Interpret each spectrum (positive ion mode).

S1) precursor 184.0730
≤ 5 %: 104.107 [C5H14NO+], 166.061
5–20 %: 45.034 [C2H5O+], 60.081 [C3H10N+], 71.073, 98.984 [H4O4P+]
> 20 %: 86.096 [C5H12N+], 124.999 [C2H6O4P+], 184.073 [precursor]
Best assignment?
Composition C5H15NO4P+; not identified further.

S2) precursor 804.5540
≤ 5 %: 86.097
> 20 %: 184.073 [C5H15NO4P+], 804.553 [precursor]
What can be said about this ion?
Lipid PC 38:7 (C46H78NO8P, [M+H]+); chains and positions are not fixed.

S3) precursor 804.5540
≤ 5 %: 86.096
> 20 %: 184.073 [C5H15NO4P+], 804.553 [precursor]
Which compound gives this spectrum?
phosphatidylcholine; PC 38:7; C46H78NO8P; [M+H]+. Only the total of carbons and double bonds is known.

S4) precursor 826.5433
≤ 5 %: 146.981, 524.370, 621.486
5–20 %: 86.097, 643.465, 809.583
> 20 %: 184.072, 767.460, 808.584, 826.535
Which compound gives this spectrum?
Unassigned.

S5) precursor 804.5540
≤ 5 %: 86.096
> 20 %: 184.073 [C5H15NO4P+], 804.551 [precursor]
What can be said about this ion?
Lipid PC 38:7 (C46H78NO8P, [M+H]+); chains and positions are not fixed.

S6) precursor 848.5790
≤ 5 %: 86.097 [C5H12N+], 790.506
5–20 %: 665.509, 789.501 [C43H75NaO9P+]
> 20 %: 848.576 [precursor]
Annotation?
Lipid PC 38:4;O (C46H84NO9P, [M+Na]+); chains and positions are not fixed.

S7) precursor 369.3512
5–20 %: 109.102 [C8H13+], 111.116 [C8H15+], 133.100
> 20 %: 67.055 [C5H7+], 95.086 [C7H11+], 107.085 [C8H11+], 147.116 [C11H15+], 161.131 [C12H17+], 175.148 [C13H19+], 369.349 [precursor]
Identity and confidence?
Composition C27H45+; not identified further. Likely class: Steroids and steroid derivatives.
Chance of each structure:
- Cholesterol, CC(C)CCCC(C)C1CCC2C3CC=C4CC(O)CCC4(C)C3CCC12C as [M+H-H2O]+ 0.10
- CC(C)CCCC(C)C1C(O)CC2C3CC=C4CCCCC4(C)C3CCC21C as [M+H-H2O]+ 0.05
- C=C(CCCC(C)C)C1CCC2C3CC=C4CCCCC4(C)C3CCC12C as [M+H]+ 0.04
- CC(C)CC=CC(C)C1CCC2C3CCC4=CCCCC4(C)C3CCC12C as [M+H]+ 0.04
- none of these 0.77

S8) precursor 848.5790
≤ 5 %: 86.097 [C5H12N+], 790.509
5–20 %: 665.509, 789.503 [C43H75NaO9P+]
> 20 %: 848.578 [precursor]
What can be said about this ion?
Lipid PC 38:4;O (C46H84NO9P, [M+Na]+); chains and positions are not fixed.

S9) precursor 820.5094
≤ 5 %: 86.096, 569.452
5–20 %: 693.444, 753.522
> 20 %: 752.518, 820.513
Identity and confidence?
Unknown.

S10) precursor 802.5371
≤ 5 %: 86.097 [C5H12N+], 146.981 [C2H5NaO4P+], 184.073, 597.485, 620.473, 744.463
5–20 %: 619.469, 743.460 [C41H69NaO8P+]
> 20 %: 802.535 [precursor]
Which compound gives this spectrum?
Ion C44H78NNaO8P+, likely [M+Na]+ of C44H78NO8P; structure open. Likely class: Glycerophospholipids.

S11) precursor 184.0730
5–20 %: 45.034 [C2H5O+], 71.073, 98.984 [H4O4P+], 104.108, 166.063 [C5H13NO3P+], 184.072 [precursor]
> 20 %: 60.081 [C3H10N+], 86.097 [C5H12N+], 125.000 [C2H6O4P+]
Annotation?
Composition C5H15NO4P+; not identified further.

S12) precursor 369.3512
> 20 %: 81.070 [C6H9+], 97.101 [C7H13+], 109.100 [C8H13+], 135.116 [C10H15+], 147.117 [C11H15+], 161.132 [C12H17+], 175.146, 189.164 [C14H21+], 243.210 [C18H27+], 369.350 [precursor]
What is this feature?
Composition C27H45+; not identified further. Likely class: Steroids and steroid derivatives.

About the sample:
Organism or sample type: Homo sapiens
Instrument: 6545 Q-TOF LC/MS
Study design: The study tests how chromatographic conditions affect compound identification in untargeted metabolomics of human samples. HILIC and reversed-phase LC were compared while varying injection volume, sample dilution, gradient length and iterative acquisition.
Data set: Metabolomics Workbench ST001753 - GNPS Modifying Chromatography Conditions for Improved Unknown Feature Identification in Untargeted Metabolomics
